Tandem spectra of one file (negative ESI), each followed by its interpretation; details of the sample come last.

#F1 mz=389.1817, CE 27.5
59.0138:100[C2H3O2-] 61.9883:6 71.0139:7[C3H3O2-] 89.0244:5[C3H5O3-] 167.1077:38[C10H15O2-]
ID: The ion is C18H29O9-.

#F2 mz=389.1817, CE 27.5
59.0138:9[C2H3O2-] 71.0138:5[C3H3O2-] 113.0246:4[C5H5O3-] 165.1284:23[C11H17O-] 183.1390:82[C11H19O2-] 184.1422:6 227.1288:100[C12H19O4-] 228.1323:7
ID: Likely formula C18H30O9 ([M-H]-, ion C18H29O9-).

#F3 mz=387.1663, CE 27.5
59.0138:100[C2H3O2-] 71.0139:48[C3H3O2-] 73.0295:24[C3H5O2-] 85.0295:16[C4H5O2-] 87.0089:9[C3H3O3-] 89.0246:29[C3H5O3-] 101.0245:42[C4H5O3-] 113.0246:20[C5H5O3-] 119.0351:10[C4H7O4-] 123.0089:17 125.0245:15[C6H5O3-] 151.0036:13 169.0143:20[C7H5O5-] 183.1027:35[C10H15O3-] 225.1497:19[C13H21O3-] 327.1451:11[C16H23O7- loss of C2H4O2] 345.1554:54[C16H25O8- loss of C2H2O] 387.1664:80[C18H27O9- precursor]
ID: The ion is C18H27O9-. Class: Prenol lipids.

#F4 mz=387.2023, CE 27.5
57.0345:6[C3H5O-] 59.0138:36[C2H3O2-] 71.0138:48[C3H3O2-] 73.0294:11[C3H5O2-] 83.0139:4[C4H3O2-] 85.0295:18[C4H5O2-] 89.0244:20[C3H5O3-] 99.0088:5[C4H3O3-] 101.0244:25[C4H5O3-] 113.0245:20[C5H5O3-] 119.0350:6[C4H7O4-] 138.0687:29[C8H10O2-•] 153.0921:70[C9H13O2-] 154.0954:4 161.0455:19[C6H9O5-] 207.1389:6[C13H19O2-] 225.1495:100[C13H21O3-] 226.1530:9
ID: Likely formula C19H32O8 ([M-H]-, ion C19H31O8-).

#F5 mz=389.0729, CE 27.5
59.0139:38[C2H3O2-] 71.0139:7[C3H3O2-] 89.0246:6[C3H5O3-] 101.0245:5[C4H5O3-] 139.0403:98[C7H7O3-] 140.0436:5 183.0300:100[C8H7O5-] 184.0333:6 389.0697:20[C15H17O12- precursor]
ID: Likely formula C15H18O12 ([M-H]-, ion C15H17O12-).

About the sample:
Study organism: Toxicodendron succedaneum
Mass spectrometer: Q Exactive
Dataset: Reference metabolome of Toxicodendron succedaneum, several tissues, redundant spectra removed
